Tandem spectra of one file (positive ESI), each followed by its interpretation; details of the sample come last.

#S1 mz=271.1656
strong (>30%): 271.1656 [C13H23N2O4+ precursor]
medium (5-30%): 94.0659 [C6H8N+] 98.0969 [C6H12N+] 108.0810 [C7H10N+] 126.0918 [C7H12NO+] 136.0757 [C8H10NO+] 154.0865 [C8H12NO2+] 171.1134 [C8H15N2O2+] 226.0462
weak (<5%): 101.0601 [C5H9O2+] 144.1026 [C7H14NO2+] 152.0703 [C8H10NO2+] 162.0550 253.1552 [C13H21N2O3+ (loss of H2O)]
Annotation: C13H23N2O4+; most likely C13H22N2O4 as [M+H]+. No structure assigned. Estimated probability 0.77. Retention time: 197 s.
Ranked candidates for C13H22N2O4 [M+H]+: O=C(O)CCCCN=CCC=NCCCCC(=O)O (in silico) (0.10); something else (0.90)

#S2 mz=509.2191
strong (>30%): 411.2516 [C24H36NaO4+ (loss of H2O4S)] 413.2671 [C24H38NaO4+ (loss of O4S)]
medium (5-30%): 184.0734 [C9H12O4+•] 355.2656 356.2666 412.2539 414.2711 429.2596 430.2635 507.3215
weak (<5%): 145.1018 [C11H13+]
Annotation: C24H38NaO8S+; most likely C24H38O8S as [M+Na]+. No structure assigned. Likely class: Steroids and steroid derivatives. Estimated probability 0.91. Retention time: 301 s.
Ranked candidates for C24H38O8S [M+Na]+: CC(CCC(=O)O)C1CCC2C3C(O)CC4CC(OS(=O)(=O)O)CCC4(C)C3CC(=O)C12C (in silico) (0.13); CC(CCC(=O)O)C1CCC2C3C(OS(=O)(=O)O)CC4CC(=O)CCC4(C)C3CC(O)C12C (0.13); CC(CCC(=O)O)C1CCC2C3C(=O)CC4CC(O)CCC4(C)C3CC(OS(=O)(=O)O)C12C (in silico) (0.03); something else (0.71)

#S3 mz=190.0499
strong (>30%): 116.0499 [C8H6N+ (loss of C2H2O3)] 134.0600 [C8H8NO+ (loss of C2O2)] 144.0446 [C9H6NO+ (loss of CH2O2)] 162.0549 [C9H8NO2+ (loss of CO)]
medium (5-30%): 89.0396 [C7H5+] 92.0508 107.0500 [C7H7O+ (loss of C3HNO2)] 115.0553 [C9H7+ (loss of CHNO3)] 117.0561 148.0385 163.0585
weak (<5%): 106.0661 [C7H8N+ (loss of C3O3)] 142.0668
Annotation: The ion is C10H8NO3+. Estimated probability 1.00. Retention time: 198 s.

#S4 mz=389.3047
strong (>30%): 107.0864 [C8H11+] 109.1010 [C8H13+] 121.1017 [C9H13+] 133.1015 [C10H13+] 135.1166 [C10H15+] 147.1181 149.1328 [C11H17+] 161.1330 [C12H17+] 215.1792 [C16H23+] 371.2946 [C25H39O2+ (loss of H2O)]
medium (5-30%): 175.1482 [C13H19+] 201.1635 [C15H21+] 261.1853 [C17H25O2+] 321.2583 [C24H33+ (loss of CH8O3)]
Annotation: The ion is C25H41O3+. Likely class: Steroids and steroid derivatives. Estimated probability 1.00. Retention time: 440 s.
Ranked candidates for C25H42O4 [M+H-H2O]+: Methyl Deoxycholate, COC(=O)CCC(C)C1CCC2C3CCC4CC(O)CCC4(C)C3CC(O)C12C (0.23); COC1CCC2(C)C(CCC3C2CC(O)C2(C)C(C(C)CCC(=O)O)CCC32)C1 (0.03); something else (0.74)

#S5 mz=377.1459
strong (>30%): 243.0877 [C12H11N4O2+] 377.1458 [C17H21N4O6+ precursor]
medium (5-30%): 172.0866 [C10H10N3+] 198.0669 [C11H8N3O+] 200.0813 [C11H10N3O+] 216.0772 244.0900 359.1340
Annotation: C17H20N4O6, [M+H]+: Riboflavin or an isomer (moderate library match). Cc1cc2nc3c(=O)[nH]c(=O)nc-3n(CC(O)C(O)C(O)CO)c2cc1C. (Organoheterocyclic compounds / Pteridines and derivatives). Retention time: 212 s.

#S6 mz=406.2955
strong (>30%): 388.2852 [C24H38NO3+ (loss of H2O)] 406.2956 [C24H40NO4+ precursor]
medium (5-30%): 121.1016 [C9H13+] 135.1174 [C10H15+] 145.0989 157.1018 [C12H13+] 159.1167 [C12H15+] 195.1377 [C12H19O2+] 353.2470 [C24H33O2+ (loss of 2 H2O + NH3)] 370.2757 [C24H36NO2+ (loss of 2 H2O)] 371.2627 389.2859
weak (<5%): 107.0852 [C8H11+] 161.1337
Annotation: C24H40NO4+; most likely C24H39NO4 as [M+H]+. No structure assigned. Likely class: Steroids and steroid derivatives. Estimated probability 0.77. Retention time: 279 s.
Ranked candidates for C24H39NO4 [M+H]+: CC(CCC(=O)O)C1CCC2C3C(=NO)CC4CC(O)CCC4(C)C3CCC12C (0.13); CC(CCC(=O)O)C1CCC2C3NC(=O)CC4CC(O)CCC4(C)C3CCC12C (0.10); CC(CCC(=O)O)C1CCC2C3CCC4CC(O)CCC4(C)C3CC(=O)NC12C (0.06); CC(CCC(=O)O)C1CCC2C3C(N)C(=O)C4CC(O)CCC4(C)C3CCC12C (in silico) (0.06); CC(CCC(=O)O)C1CCC2C1(C)CCC1C3(C)CCC(O)CC3CC(=O)C12N (0.04); something else (0.61)

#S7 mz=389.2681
strong (>30%): 353.2481 [C24H33O2+ (loss of 2 H2O)] 371.2594 [C24H35O3+ (loss of H2O)]
medium (5-30%): 133.0996 145.1011 [C11H13+] 147.1164 [C11H15+] 159.1177 [C12H15+] 161.1340 171.1178 [C13H15+] 199.1480 [C15H19+] 211.1475 [C16H19+] 213.1631 [C16H21+] 354.2538 355.2617 372.2588
Annotation: The ion is C24H37O4+. Likely class: Steroids and steroid derivatives. Estimated probability 0.98. Retention time: 302 s.
Ranked candidates: CC(CCC(=O)OO)C1CCC2C3C(O)CC4CC(O)CCC4(C)C3CC(O)C12C as [M+H-2H2O]+ (0.07); 3,12-Diketocholanic acid, CC(CCC(=O)O)C1CCC2C3CCC4CC(=O)CCC4(C)C3CC(=O)C12C as [M+H]+ (0.03); something else (0.90)

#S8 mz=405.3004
strong (>30%): 145.1009 [C11H13+] 309.2575 [C23H33+ (loss of C2H8O4)] 355.2633 [C24H35O2+ (loss of CH6O2)]
medium (5-30%): 147.1175 [C11H15+] 149.1319 [C11H17+] 159.1175 [C12H15+] 161.1326 [C12H17+] 199.1486 [C15H19+] 201.1635 [C15H21+] 213.1636 [C16H21+] 215.1796 [C16H23+] 310.2607 337.2513 369.2798 [C25H37O2+ (loss of 2 H2O)]
Annotation: Level 2: methyl (3alpha)-3-hydroxy-12-oxocholan-24-oate | C25H40O4 | [M+H]+ | COC(=O)CCC(C)C1CCC2C3CCC4CC(O)CCC4(C)C3CC(=O)C12C. Class: Lipids and lipid-like molecules > Steroids and steroid derivatives. Retention time: 421 s.

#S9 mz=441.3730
strong (>30%): 95.0862 [C7H11+] 109.1008 [C8H13+] 121.1012 [C9H13+] 133.1008 [C10H13+] 135.1170 [C10H15+] 147.1172 [C11H15+] 149.1329 [C11H17+] 161.1327 [C12H17+] 163.1480 [C12H19+] 175.1485 [C13H19+] 189.1636 [C14H21+] 203.1803 [C15H23+] 215.1788 [C16H23+] 229.1944
Annotation: [M+H]+, C30H48O2, CC1(C)C=CC2(C)CCC3(C)C(=CCC4C5(C)CCC(O)C(C)(CO)C5CCC43C)C2C1, Soyaspongenol C [level 2] Isomers are not excluded. Belongs to Prenol lipids. Retention time: 459 s.

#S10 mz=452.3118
strong (>30%): 110.0714 [C5H8N3+] 156.0767 [C6H10N3O2+] 452.3130 [C24H42N3O5+ precursor]
medium (5-30%): 144.1022 [C7H14NO2+] 406.3092 407.3097 450.2994
weak (<5%): 95.0604 [C5H7N2+] 111.0745 139.0502 [C6H7N2O2+] 140.0697 145.1018 [C11H13+] 404.2887 408.3222 [C23H42N3O3+ (loss of CO2)]
Annotation: C24H42N3O5+; most likely C24H41N3O5 as [M+H]+. No structure assigned. Likely class: Carboxylic acids and derivatives. Estimated probability 0.90. Retention time: 287 s.
Ranked candidates for C24H41N3O5 [M+H]+: O=C(O)CCCCCCCCCCCCCCCCC(=O)NC(Cc1cnc[nH]1)C(=O)O (in silico) (0.12); O=C(CCCCCCCC1OC1CCCCCCCCO)NC(Cc1cnc[nH]1)C(=O)O (in silico) (0.04); something else (0.84)

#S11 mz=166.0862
strong (>30%): 103.0546 [C8H7+ (loss of CH5NO2)] 120.0809 [C8H10N+ phenylalanine immonium]
medium (5-30%): 79.0547 [C6H7+ from *c1ccccc1] 84.9601 91.0553 [C7H7+ benzyl/tropylium] 93.0703 [C7H9+ from *Cc1ccccc1] 104.0572 105.0447 121.0838 133.9806 142.9835
weak (<5%): 77.0392 [C6H5+ phenyl] 95.0507
Annotation: C9H11NO2, seen as [M+H]+; assigned to Phenylalanine, NC(Cc1ccccc1)C(=O)O. Likely class: Carboxylic acids and derivatives. Estimated probability 0.91. Retention time: 68 s.
Ranked candidates for C9H11NO2 [M+H]+: Phenylalanine, NC(Cc1ccccc1)C(=O)O (0.91); something else (0.09)

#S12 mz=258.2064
strong (>30%): 222.1852 [C14H24NO+ (loss of 2 H2O)] 240.1960 [C14H26NO2+ (loss of H2O)] 258.2065 [C14H28NO3+ precursor]
medium (5-30%): 81.0713 95.0860 [C7H11+] 223.1880 241.1990
weak (<5%): 234.9511
Annotation: C14H28NO3+; most likely C14H27NO3 as [M+H]+. No structure assigned. Estimated probability 0.93. Retention time: 220 s.
Ranked candidates for C14H27NO3 [M+H]+: CC1NC(CCCCCCCC(=O)O)CCC1O (0.21); something else (0.79)

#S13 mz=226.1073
strong (>30%): 126.0552 [C6H8NO2+] 127.0390 [C6H7O3+ (loss of C5H9NO)] 226.1069 [C11H16NO4+ precursor]
medium (5-30%): 156.9723 184.9704 208.0976 [C11H14NO3+ (loss of H2O)]
weak (<5%): 82.0667 136.0762 [C8H10NO+ (loss of C3H6O3)] 152.0721 174.9871 180.0673
Annotation: C11H16NO4+; most likely C11H15NO4 as [M+H]+. No structure assigned. Estimated probability 0.93. Retention time: 184 s.
Ranked candidates for C11H15NO4 [M+H]+: 5-(3-hydroxy-2-methyl-4-oxo-1-pyridinyl)pentanoic acid, Cc1c(O)c(=O)ccn1CCCCC(=O)O (0.22); something else (0.78)

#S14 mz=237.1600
strong (>30%): 107.0494 [C7H7O+] 121.0651 [C8H9O+] 149.0601 [C9H9O2+ (loss of C4H12N2)] 220.1340 [C13H18NO2+ (loss of NH3)]
medium (5-30%): 72.0818 [C4H10N+] 84.0808 [C5H10N+] 103.0550 [C8H7+] 105.0453 [C6H5N2+] 122.0670 150.0615 192.0873 193.0779 216.9408 234.9522
Annotation: C13H21N2O2+; most likely C13H20N2O2 as [M+H]+. No structure assigned. Likely class: Benzene and substituted derivatives. Estimated probability 0.98. Retention time: 183 s.
Ranked candidates for C13H20N2O2 [M+H]+: NCCCCNC(=O)CCc1cccc(O)c1 (in silico) (0.17); N-(4-aminobutyl)-3-(2-hydroxyphenyl)propanamide, NCCCCNC(=O)CCc1ccccc1O (0.05); something else (0.78)

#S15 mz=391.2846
strong (>30%): 159.1172 [C12H15+] 161.1330 [C12H17+] 355.2634 [C24H35O2+ (loss of 2 H2O)]
medium (5-30%): 133.1013 [C10H13+] 135.1170 [C10H15+] 145.1018 [C11H13+] 147.1174 [C11H15+] 149.1326 [C11H17+] 173.1328 [C13H17+] 195.1387 [C12H19O2+] 199.1475 [C15H19+] 213.1630 337.2520 [C24H33O+ (loss of 3 H2O)] 356.2675
Annotation: C24H39O4+; most likely C24H38O4 as [M+H]+. No structure assigned. Likely class: Steroids and steroid derivatives. Estimated probability 0.81. Retention time: 316 s.
Ranked candidates: CC(CCC(=O)O)C1CCC2C3CC(=O)C4CC(O)CCC4(C)C3CCC12C as [M+H]+ (0.16); 3beta,7beta-Dihydroxychol-5-en-24-oic Acid, CC(CCC(=O)O)C1CCC2C3C(O)C=C4CC(O)CCC4(C)C3CCC12C as [M+H]+ (0.06); Muricholic acid, CC(CCC(=O)O)C1CCC2C3C(O)C(O)C4CC(O)CCC4(C)C3CCC12C as [M+H-H2O]+ (0.04); 12alpha-hydroxy-3-oxo-5beta-cholan-24-oate, CC(CCC(=O)O)C1CCC2C3CCC4CC(=O)CCC4(C)C3CC(O)C12C as [M+H]+ (0.04); something else (0.70)

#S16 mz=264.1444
strong (>30%): 131.0576 182.1176 [C10H16NO2+ (loss of CH6O4)] 200.1279 [C10H18NO3+ (loss of CH2O2 + H2O)]
medium (5-30%): 87.0309 98.0956 [C6H12N+] 126.0553 [C6H8NO2+] 128.1068 [C7H14NO+] 140.1082 164.1078 [C10H14NO+] 201.1315 228.1227 [C11H18NO4+ (loss of 2 H2O)] 234.9502 244.9357 246.1355
Annotation: C11H22NO6+; most likely C11H21NO6 as [M+H]+. No structure assigned. Likely class: Carboxylic acids and derivatives. Estimated probability 0.97. Retention time: 47 s.
Ranked candidates for C11H21NO6 [M+H]+: CC(C)CC(NCC(=O)C(O)C(O)CO)C(=O)O (0.19); CC(C)CC(NCC1(O)OCC(O)C1O)C(=O)O (in silico) (0.16); something else (0.65)

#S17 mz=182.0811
strong (>30%): 91.0547 [C7H7+ benzyl/tropylium] 95.0494 [C6H7O+ from *c1ccc(O)cc1] 119.0492 [C8H7O+ (loss of CH5NO2)] 123.0435 [C7H7O2+ (loss of C2H5NO)] 136.0757 [C8H10NO+ tyrosine immonium]
medium (5-30%): 97.9679 105.0456 107.0482 109.0644 [C7H9O+ from *Cc1ccc(O)cc1] 118.0658 [C8H8N+ (loss of CH2O2 + H2O)] 118.9426 120.0534 147.0439 [C9H7O2+ (loss of H2O + NH3)] 176.9789
Annotation: Level 2: Tyrosine | C9H11NO3 | [M+H]+ | NC(Cc1ccc(O)cc1)C(=O)O Regioisomers cannot be ruled out by MS2. (Carboxylic acids and derivatives). Retention time: 35 s.

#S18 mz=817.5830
strong (>30%): 355.2635 [C24H35O2+] 373.2741 [C24H37O3+]
medium (5-30%): 337.2528 [C24H33O+] 356.2668 374.2776
weak (<5%): 159.1174 [C12H15+]
Annotation: The ion is C48H81O10+. Likely class: Steroids and steroid derivatives. Estimated probability 1.00. Retention time: 317 s.
Ranked candidates for C24H40O5 [2M+H]+: cholic acid, CC(CCC(=O)O)C1CCC2C3C(O)CC4CC(O)CCC4(C)C3CC(O)C12C (0.30); something else (0.70)

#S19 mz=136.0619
strong (>30%): 119.0357 [C5H3N4+ (loss of NH3)] 136.0617 [C5H6N5+ precursor]
medium (5-30%): 92.0247 [C4H2N3+ (loss of CH4N2)] 93.0454 94.0408 [C4H4N3+ (loss of CH2N2)] 110.0347 120.0374
weak (<5%): 109.0496
Annotation: Level 2: Adenine | C5H5N5 | [M+H]+ | Nc1nc[nH]c2ncnc1-2. Class: Organoheterocyclic compounds / Imidazopyrimidines. Retention time: 20 s.

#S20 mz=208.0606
strong (>30%): 144.0448 [C9H6NO+ (loss of CH2O2 + H2O)] 162.0554 [C9H8NO2+ (loss of CH2O2)]
medium (5-30%): 116.0499 [C8H6N+ (loss of C2H4O4)] 134.0604 [C8H8NO+ (loss of C2H2O3)] 148.0397 [C8H6NO2+ (loss of C2H4O2)] 163.0586
Annotation: C10H10NO4+; most likely C10H9NO4 as [M+H]+. No structure assigned. Likely class: Indoles and derivatives. Estimated probability 1.00. Retention time: 199 s.
Ranked candidates for C10H9NO4 [M+H]+: 2-(7-hydroxy-2-oxo-1,3-dihydroindol-3-yl)acetic acid, O=C(O)CC1C(=O)Nc2c(O)cccc21 (0.14); 2-(6-hydroxy-2-oxo-1,3-dihydroindol-3-yl)acetic acid, O=C(O)CC1C(=O)Nc2cc(O)ccc21 (0.05); 2-(5-hydroxy-2-oxo-1,3-dihydroindol-3-yl)acetic acid, O=C(O)CC1C(=O)Nc2ccc(O)cc21 (in silico) (0.03); something else (0.78)

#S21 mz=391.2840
strong (>30%): 145.1011 [C11H13+] 147.1173 [C11H15+] 199.1481 [C15H19+] 213.1648 [C16H21+] 309.2581 [C23H33+ (loss of CH6O4)] 325.2524 355.2639 [C24H35O2+ (loss of 2 H2O)]
medium (5-30%): 149.1327 [C11H17+] 159.1168 [C12H15+] 161.1323 [C12H17+] 201.1644 [C15H21+] 215.1788 [C16H23+] 310.2621 337.2527 [C24H33O+ (loss of 3 H2O)]
Annotation: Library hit: 12-Ketolithocholic acid; C24H38O4; [M+H]+; CC(CCC(=O)O)C1CCC2C3CCC4CC(O)CCC4(C)C3CC(=O)C12C. (Lipids and lipid-like molecules / Steroids and steroid derivatives). Retention time: 372 s.

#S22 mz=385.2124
strong (>30%): 149.0600 [C9H9O2+] 220.1335 [C13H18NO2+] 237.1596 [C13H21N2O2+]
medium (5-30%): 72.0822 121.0648 [C8H9O+] 221.1372 238.1626 385.2150 [C22H29N2O4+ precursor]
weak (<5%): 107.0497 [C7H7O+]
Annotation: The ion is C22H29N2O4+. Estimated probability 0.99. Retention time: 263 s.

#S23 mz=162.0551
strong (>30%): 89.0391 [C7H5+ (loss of C2H3NO2)] 116.0498 [C8H6N+ (loss of CH2O2)] 134.0598 [C8H8NO+ (loss of CO)] 144.0450 [C9H6NO+ (loss of H2O)] 162.0548 [C9H8NO2+ precursor]
medium (5-30%): 79.0561 105.0448 106.0655 [C7H8N+ (loss of C2O2)] 107.0490 [C7H7O+ (loss of C2HNO)] 117.0549 133.0513 145.0487
weak (<5%): 91.0544 [C7H7+ (loss of C2HNO2)] 148.0067
Annotation: The ion is C9H8NO2+. Likely class: Quinolines and derivatives. Estimated probability 1.00. Retention time: 198 s.

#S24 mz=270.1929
strong (>30%): 183.1495 [C10H19N2O+ (loss of C2H5N3O)] 211.1439 [C11H19N2O2+ (loss of CH5N3)]
medium (5-30%): 70.0650 [C4H8N+] 84.0813 [C5H10N+] 98.0600 [C5H8NO+] 138.1292 141.1037 166.1217 168.0774 [C7H10N3O2+] 169.0976 [C8H13N2O2+] 207.1151 212.1464 251.1377 270.1898 [C12H24N5O2+ precursor]
Annotation: C12H24N5O2+; most likely C12H23N5O2 as [M+H]+. No structure assigned. Likely class: Carboxylic acids and derivatives. Estimated probability 0.93. Retention time: 188 s.
Ranked candidates for C12H23N5O2 [M+H]+: cyclo(L-Leu-Arg), CC(C)CC1NC(=O)C(CCCNC(=N)N)NC1=O (0.49); CCC(C)C1NC(=O)C(CCCNC(=N)N)NC1=O (in silico) (0.08); something else (0.43)

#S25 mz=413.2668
strong (>30%): 413.2660 [C24H38NaO4+ precursor]
weak (<5%): 95.0850 [C7H11+] 109.1014 [C8H13+] 119.0867 159.1147 355.2634 [C24H35O2+ (loss of H3NaO2)] 411.2903
Annotation: C24H38NaO4+; most likely C24H38O4 as [M+Na]+. No structure assigned. Estimated probability 0.90. Retention time: 305 s.
Ranked candidates for C24H38O4 [M+Na]+: 12-Ketolithocholic acid, CC(CCC(=O)O)C1CCC2C3CCC4CC(O)CCC4(C)C3CC(=O)C12C (0.48); CC(CCC(=O)O)C1CCC2C3CC(=O)C4CC(O)CCC4(C)C3CCC12C (0.08); 7beta-Hydroxy-12-oxo-5beta-cholan-24-oic Acid, CC(CCC(=O)O)C1CCC2C3C(O)CC4CCCCC4(C)C3CC(=O)C12C (0.06); something else (0.38)

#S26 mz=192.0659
strong (>30%): 128.0497 [C9H6N+ (loss of CH2O2 + H2O)] 146.0604 [C9H8NO+ (loss of CH2O2)]
medium (5-30%): 118.0649 [C8H8N+ (loss of C2H2O3)] 129.0512 132.0447 [C8H6NO+ (loss of C2H4O2)] 147.0640
Annotation: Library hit: (2-oxo-2,3-dihydro-1H-indol-3-yl)acetic acid; C10H9NO3; [M+H]+; O=C(O)CC1C(O)=Nc2ccccc21. Ambiguous: 2-oxo-1,2,3,4-tetrahydroquinoline-4-carboxylic acid (O=C1CC(C(=O)O)c2ccccc2N1) fits too. Class: Indoles and derivatives. Retention time: 215 s.

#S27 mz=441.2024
strong (>30%): 145.0281 [C9H5O2+] 177.0551 [C10H9O3+]
medium (5-30%): 117.0334 [C8H5O+] 178.0582 265.1554 [C14H21N2O3+]
weak (<5%): 149.0588
Annotation: Tentative: Diferuloyl putrescine (C24H28N2O6, [M+H]+), COc1cc(C=CC(=O)NCCCCNC(=O)C=Cc2ccc(O)c(OC)c2)ccc1O, or a close isomer. Belongs to Phenols. Retention time: 276 s.

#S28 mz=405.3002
strong (>30%): 133.1009 [C10H13+] 147.1172 [C11H15+] 159.1174 [C12H15+] 161.1329 [C12H17+] 199.1480 [C15H19+] 369.2796 [C25H37O2+ (loss of 2 H2O)]
medium (5-30%): 135.1171 [C10H15+] 145.1011 [C11H13+] 173.1327 [C13H17+] 213.1650 [C16H21+] 337.2532 [C24H33O+ (loss of CH8O3)] 355.2617 370.2824 387.2903 [C25H39O3+ (loss of H2O)]
Annotation: The ion is C25H41O4+. Likely class: Steroids and steroid derivatives. Estimated probability 1.00. Retention time: 374 s.

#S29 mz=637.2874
strong (>30%): 311.1390 [C18H19N2O3+] 452.2192 [C25H30N3O5+] 453.2232
medium (5-30%): 164.0715 [C9H10NO2+] 166.0866 [C9H12NO2+] 287.1407 312.1445 313.1540 [C18H21N2O3+] 337.1190 [C19H17N2O4+] 338.1248 [C16H20NO7+] 339.1342 [C19H19N2O4+] 478.1967 [C26H28N3O6+] 479.2031 [C23H31N2O9+] 619.2788 [C33H39N4O8+ (loss of H2O)]
Annotation: C33H41N4O9+; most likely C33H40N4O9 as [M+H]+. No structure assigned. Estimated probability 0.94. Retention time: 241 s.
Ranked candidates for C33H40N4O9 [M+H]+: CC1=C(CCC(=O)O)C(=Cc2[nH]c(CC3NC(=O)C(C(O)CO)=C3C)c(C)c2CCC(=O)O)N=C1C=C1NC(=O)C(C)=C1CCO (in silico) (0.06); Cc1c(C=O)[nH]c(Cc2[nH]c3c(c2C)C(=O)C(C(=O)O)C3c2[nH]c(CC3NC(=O)C(CO)C3C)c(C)c2CCC(=O)O)c1CCO (in silico) (0.04); something else (0.90)

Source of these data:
Species: Mus musculus
Instrument: maXis
Preparation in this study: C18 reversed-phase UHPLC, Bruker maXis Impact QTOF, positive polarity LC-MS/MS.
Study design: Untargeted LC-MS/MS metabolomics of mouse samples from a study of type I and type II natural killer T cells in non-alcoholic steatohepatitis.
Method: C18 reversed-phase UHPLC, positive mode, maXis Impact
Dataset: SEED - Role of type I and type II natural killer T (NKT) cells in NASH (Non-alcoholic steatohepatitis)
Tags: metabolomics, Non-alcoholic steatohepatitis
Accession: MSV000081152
